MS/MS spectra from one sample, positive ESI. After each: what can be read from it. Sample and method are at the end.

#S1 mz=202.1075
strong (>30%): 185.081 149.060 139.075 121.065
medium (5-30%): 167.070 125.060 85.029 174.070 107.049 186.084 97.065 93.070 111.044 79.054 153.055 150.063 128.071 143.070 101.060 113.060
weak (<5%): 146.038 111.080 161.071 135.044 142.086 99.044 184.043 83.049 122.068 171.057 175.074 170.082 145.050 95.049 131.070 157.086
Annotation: Ion formula C9H16NO4+; adduct and structure open. Confidence 0.97. Observed at 2.7 min.
Assigned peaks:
- 79.054 = C6H7+
- 85.029 = C4H5O2+
- 93.070 = C7H9+
- 97.065 = C6H9O+
- 101.060 = C5H9O2+
- 107.049 = C7H7O+
- 111.044 = C6H7O2+
- 111.080 = C7H11O+
- 113.060 = C6H9O2+
- 121.065 = C8H9O+
- 125.060 = C7H9O2+
- 128.071 = C6H10NO2+
- 135.044 = C8H7O2+
- 139.075 = C8H11O2+
- 143.070 = C7H11O3+
- 149.060 = C9H9O2+
- 153.055 = C8H9O3+
- 167.070 = C9H11O3+
- 185.081 = C9H13O4+

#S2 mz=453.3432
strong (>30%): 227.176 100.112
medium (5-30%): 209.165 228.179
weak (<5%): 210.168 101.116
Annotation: Ion formula C24H45N4O4+; adduct and structure open. Confidence 0.91. Observed at 2.7 min.
Assigned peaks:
- 100.112 = C6H14N+
- 209.165 = C12H21N2O+
- 227.176 = C12H23N2O2+

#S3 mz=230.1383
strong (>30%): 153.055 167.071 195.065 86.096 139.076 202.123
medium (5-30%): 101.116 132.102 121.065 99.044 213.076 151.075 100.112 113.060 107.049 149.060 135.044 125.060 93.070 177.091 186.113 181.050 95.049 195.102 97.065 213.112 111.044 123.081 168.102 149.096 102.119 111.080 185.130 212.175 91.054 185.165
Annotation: Ion formula C11H20NO4+; adduct and structure open. Confidence 0.99. Observed at 2.7 min.
Assigned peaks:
- 91.054 = C7H7+
- 93.070 = C7H9+
- 95.049 = C6H7O+
- 97.065 = C6H9O+
- 99.044 = C5H7O2+
- 107.049 = C7H7O+
- 111.044 = C6H7O2+
- 111.080 = C7H11O+
- 113.060 = C6H9O2+
- 121.065 = C8H9O+
- 123.081 = C8H11O+
- 125.060 = C7H9O2+
- 135.044 = C8H7O2+
- 139.076 = C8H11O2+
- 149.060 = C9H9O2+
- 149.096 = C10H13O+
- 151.075 = C9H11O2+
- 153.055 = C8H9O3+
- 167.071 = C9H11O3+
- 168.102 = C9H14NO2+
- 177.091 = C11H13O2+
- 186.113 = C9H16NO3+
- 195.102 = C11H15O3+
- 213.112 = C11H17O4+

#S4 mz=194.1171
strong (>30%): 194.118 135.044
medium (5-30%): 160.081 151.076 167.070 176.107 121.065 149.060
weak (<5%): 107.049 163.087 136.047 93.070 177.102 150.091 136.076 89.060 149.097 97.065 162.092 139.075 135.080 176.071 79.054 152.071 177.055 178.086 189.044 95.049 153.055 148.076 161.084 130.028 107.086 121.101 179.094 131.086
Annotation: Ion formula C11H16NO2+; adduct and structure open. Confidence 0.94. Observed at 2.7 min.
Assigned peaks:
- 79.054 = C6H7+
- 93.070 = C7H9+
- 97.065 = C6H9O+
- 107.049 = C7H7O+
- 121.065 = C8H9O+
- 135.044 = C8H7O2+
- 135.080 = C9H11O+
- 136.076 = C8H10NO+
- 139.075 = C8H11O2+
- 149.060 = C9H9O2+
- 149.097 = C10H13O+
- 150.091 = C9H12NO+
- 151.076 = C9H11O2+
- 152.071 = C8H10NO2+
- 162.092 = C10H12NO+
- 176.107 = C11H14NO+
- 178.086 = C10H12NO2+
- 194.118 = C11H16NO2+ (precursor)

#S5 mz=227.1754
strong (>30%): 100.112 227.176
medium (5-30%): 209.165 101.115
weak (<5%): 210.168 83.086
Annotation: Ion formula C12H23N2O2+; adduct and structure open. Confidence 1.00. Observed at 2.8 min.
Assigned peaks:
- 83.086 = C6H11+
- 100.112 = C6H14N+
- 209.165 = C12H21N2O+
- 227.176 = C12H23N2O2+ (precursor)

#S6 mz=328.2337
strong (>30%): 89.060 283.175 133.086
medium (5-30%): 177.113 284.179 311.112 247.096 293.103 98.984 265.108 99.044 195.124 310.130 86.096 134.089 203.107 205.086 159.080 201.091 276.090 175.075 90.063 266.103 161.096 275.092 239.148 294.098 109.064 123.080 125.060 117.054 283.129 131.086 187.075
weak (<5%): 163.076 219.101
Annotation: C14H34NO7+; most likely C14H30O7 as [M+NH4]+. No structure assigned. Class: Organooxygen compounds. Confidence 0.94. Observed at 2.8 min.
Assigned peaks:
- 89.060 = C4H9O2+
- 99.044 = C5H7O2+
- 109.064 = C7H9O+
- 117.054 = C5H9O3+
- 123.080 = C8H11O+
- 125.060 = C7H9O2+
- 131.086 = C10H11+
- 133.086 = C6H13O3+
- 159.080 = C11H11O+
- 161.096 = C11H13O+
- 163.076 = C10H11O2+
- 177.113 = C8H17O4+
- 195.124 = C8H19O5+
- 239.148 = C10H23O6+
- 283.175 = C12H27O7+

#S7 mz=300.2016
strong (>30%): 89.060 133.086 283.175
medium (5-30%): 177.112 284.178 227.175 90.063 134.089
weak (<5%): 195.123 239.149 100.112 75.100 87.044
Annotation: C12H26O7, seen as [M+NH4]+; assigned to Hexaethylene glycol, OCCOCCOCCOCCOCCOCCO. Class: Organooxygen compounds. Confidence 0.94. Observed at 2.8 min.
Assigned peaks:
- 89.060 = C4H9O2+ (piece *CCOCCO)
- 133.086 = C6H13O3+ (piece *CCOCCOCCO)
- 283.175 = C12H27O7+
Structure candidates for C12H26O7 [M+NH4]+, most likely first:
- 0.94 Hexaethylene glycol, OCCOCCOCCOCCOCCOCCO
- 0.06 other

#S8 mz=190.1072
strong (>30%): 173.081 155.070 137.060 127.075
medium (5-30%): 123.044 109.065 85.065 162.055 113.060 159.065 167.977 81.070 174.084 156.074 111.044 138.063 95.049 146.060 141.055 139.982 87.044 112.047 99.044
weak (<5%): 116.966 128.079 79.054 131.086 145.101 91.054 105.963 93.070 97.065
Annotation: Ion formula C8H16NO4+; adduct and structure open. Confidence 1.00. Observed at 2.9 min.
Assigned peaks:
- 79.054 = C6H7+
- 81.070 = C6H9+
- 85.065 = C5H9O+
- 87.044 = C4H7O2+
- 95.049 = C6H7O+
- 99.044 = C5H7O2+
- 109.065 = C7H9O+
- 111.044 = C6H7O2+
- 113.060 = C6H9O2+
- 123.044 = C7H7O2+
- 127.075 = C7H11O2+
- 137.060 = C8H9O2+
- 141.055 = C7H9O3+
- 155.070 = C8H11O3+
- 159.065 = C7H11O4+
- 173.081 = C8H13O4+

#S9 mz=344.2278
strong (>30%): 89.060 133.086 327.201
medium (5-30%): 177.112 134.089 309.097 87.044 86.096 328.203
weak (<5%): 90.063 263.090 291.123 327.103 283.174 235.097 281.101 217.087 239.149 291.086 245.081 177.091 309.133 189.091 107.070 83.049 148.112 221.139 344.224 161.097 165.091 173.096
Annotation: C14H30O8, seen as [M+NH4]+; assigned to heptaethylene glycol, OCCOCCOCCOCCOCCOCCOCCO. Class: Organooxygen compounds. Confidence 0.94. Observed at 2.9 min.
Assigned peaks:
- 87.044 = C4H7O2+
- 89.060 = C4H9O2+ (piece *CCOCCO)
- 133.086 = C6H13O3+ (piece *CCOCCOCCO)
- 177.112 = C8H17O4+ (piece *CCOCCOCCOCCO)
- 327.201 = C14H31O8+
Structure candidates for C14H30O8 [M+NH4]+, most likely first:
- 0.94 heptaethylene glycol, OCCOCCOCCOCCOCCOCCOCCO
- 0.06 other

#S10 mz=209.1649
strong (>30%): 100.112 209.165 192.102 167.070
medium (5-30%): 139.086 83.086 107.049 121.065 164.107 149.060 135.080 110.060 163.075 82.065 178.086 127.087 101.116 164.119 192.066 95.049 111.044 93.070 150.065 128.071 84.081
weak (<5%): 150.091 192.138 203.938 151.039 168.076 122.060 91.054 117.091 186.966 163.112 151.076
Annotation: Ion formula C12H21N2O+; adduct and structure open. Confidence 0.96. Observed at 2.9 min.
Assigned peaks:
- 82.065 = C5H8N+
- 83.086 = C6H11+
- 84.081 = C5H10N+
- 91.054 = C7H7+
- 93.070 = C7H9+
- 95.049 = C6H7O+
- 100.112 = C6H14N+
- 107.049 = C7H7O+
- 110.060 = C6H8NO+
- 121.065 = C8H9O+
- 122.060 = C7H8NO+
- 127.087 = C6H11N2O+
- 135.080 = C9H11O+
- 139.086 = C7H11N2O+
- 150.091 = C9H12NO+
- 164.107 = C10H14NO+
- 192.138 = C12H18NO+
- 209.165 = C12H21N2O+ (precursor)

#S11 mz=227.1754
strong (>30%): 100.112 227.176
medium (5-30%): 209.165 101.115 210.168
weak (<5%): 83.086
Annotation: Ion formula C12H23N2O2+; adduct and structure open. Confidence 1.00. Observed at 2.9 min.
Assigned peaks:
- 83.086 = C6H11+
- 100.112 = C6H14N+
- 209.165 = C12H21N2O+
- 227.176 = C12H23N2O2+ (precursor)

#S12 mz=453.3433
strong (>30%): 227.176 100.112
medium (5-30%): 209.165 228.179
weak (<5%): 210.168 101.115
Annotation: Ion formula C24H45N4O4+; adduct and structure open. Confidence 0.91. Observed at 2.9 min.
Assigned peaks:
- 100.112 = C6H14N+
- 209.165 = C12H21N2O+
- 227.176 = C12H23N2O2+

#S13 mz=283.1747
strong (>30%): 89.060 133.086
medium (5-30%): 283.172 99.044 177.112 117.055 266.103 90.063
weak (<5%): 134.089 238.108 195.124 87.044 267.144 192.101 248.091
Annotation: Level 3: C12H26O7 | [M+H]+ | Hexaethylene glycol or isomer | OCCOCCOCCOCCOCCOCCO. Belongs to Organic oxygen compounds / Organooxygen compounds. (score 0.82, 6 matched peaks). Observed at 2.9 min.
Assigned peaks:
- 87.044 = C4H7O2+
- 89.060 = C4H9O2+
- 133.086 = C6H13O3+
- 177.112 = C8H17O4+
- 195.124 = C8H19O5+

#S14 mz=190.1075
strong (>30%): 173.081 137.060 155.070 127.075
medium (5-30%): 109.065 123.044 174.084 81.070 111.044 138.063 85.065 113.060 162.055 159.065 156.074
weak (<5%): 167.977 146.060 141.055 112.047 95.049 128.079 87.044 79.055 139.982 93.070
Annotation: Ion formula C8H16NO4+; adduct and structure open. Confidence 1.00. Observed at 3.0 min.
Assigned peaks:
- 81.070 = C6H9+
- 85.065 = C5H9O+
- 109.065 = C7H9O+
- 111.044 = C6H7O2+
- 113.060 = C6H9O2+
- 123.044 = C7H7O2+
- 127.075 = C7H11O2+
- 137.060 = C8H9O2+
- 155.070 = C8H11O3+
- 159.065 = C7H11O4+
- 173.081 = C8H13O4+

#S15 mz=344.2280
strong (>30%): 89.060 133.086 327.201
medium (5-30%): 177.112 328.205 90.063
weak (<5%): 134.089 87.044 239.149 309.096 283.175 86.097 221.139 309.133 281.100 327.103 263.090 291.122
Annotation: C14H30O8, seen as [M+NH4]+; assigned to heptaethylene glycol, OCCOCCOCCOCCOCCOCCOCCO. Confidence 0.95. Observed at 3.0 min.
Assigned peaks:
- 87.044 = C4H7O2+
- 89.060 = C4H9O2+ (piece *CCOCCO)
- 133.086 = C6H13O3+ (piece *CCOCCOCCO)
- 177.112 = C8H17O4+ (piece *CCOCCOCCOCCO)
- 327.201 = C14H31O8+
Structure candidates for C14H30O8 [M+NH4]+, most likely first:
- 0.95 heptaethylene glycol, OCCOCCOCCOCCOCCOCCOCCO
- 0.05 other

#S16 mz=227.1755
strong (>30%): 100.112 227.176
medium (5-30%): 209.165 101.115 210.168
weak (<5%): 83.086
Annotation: Ion formula C12H23N2O2+; adduct and structure open. Confidence 1.00. Observed at 3.0 min.
Assigned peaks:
- 83.086 = C6H11+
- 100.112 = C6H14N+
- 209.165 = C12H21N2O+
- 227.176 = C12H23N2O2+ (precursor)

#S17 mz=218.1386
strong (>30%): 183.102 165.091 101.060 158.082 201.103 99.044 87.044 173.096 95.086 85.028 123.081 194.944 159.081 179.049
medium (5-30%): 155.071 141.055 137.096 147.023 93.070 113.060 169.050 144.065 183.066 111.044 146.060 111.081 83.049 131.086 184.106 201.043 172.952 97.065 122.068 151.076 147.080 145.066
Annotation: Ion formula C10H20NO4+; adduct and structure open. Confidence 0.96. Observed at 3.0 min.
Assigned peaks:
- 83.049 = C5H7O+
- 85.028 = C4H5O2+
- 87.044 = C4H7O2+
- 93.070 = C7H9+
- 95.086 = C7H11+
- 97.065 = C6H9O+
- 99.044 = C5H7O2+
- 101.060 = C5H9O2+
- 111.044 = C6H7O2+
- 111.081 = C7H11O+
- 113.060 = C6H9O2+
- 123.081 = C8H11O+
- 137.096 = C9H13O+
- 141.055 = C7H9O3+
- 147.080 = C10H11O+
- 151.076 = C9H11O2+
- 155.071 = C8H11O3+
- 158.082 = C7H12NO3+
- 165.091 = C10H13O2+
- 183.102 = C10H15O3+

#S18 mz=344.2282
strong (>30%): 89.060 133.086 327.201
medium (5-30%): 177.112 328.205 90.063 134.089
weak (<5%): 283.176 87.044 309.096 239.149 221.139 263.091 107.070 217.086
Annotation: C14H30O8, seen as [M+NH4]+; assigned to heptaethylene glycol, OCCOCCOCCOCCOCCOCCOCCO. Class: Organooxygen compounds. Confidence 0.96. Observed at 3.1 min.
Assigned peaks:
- 89.060 = C4H9O2+ (piece *CCOCCO)
- 133.086 = C6H13O3+ (piece *CCOCCOCCO)
- 177.112 = C8H17O4+ (piece *CCOCCOCCOCCO)
- 327.201 = C14H31O8+
Structure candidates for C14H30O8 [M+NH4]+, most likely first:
- 0.96 heptaethylene glycol, OCCOCCOCCOCCOCCOCCOCCO
- 0.04 other

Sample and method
Source given for the study: environmental samples
MS platform: Q Exactive
Preparation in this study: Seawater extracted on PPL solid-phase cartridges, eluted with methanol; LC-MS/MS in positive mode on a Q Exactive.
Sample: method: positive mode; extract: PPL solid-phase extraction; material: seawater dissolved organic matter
Project: Marine DOM Hawaii K-Bay Survey
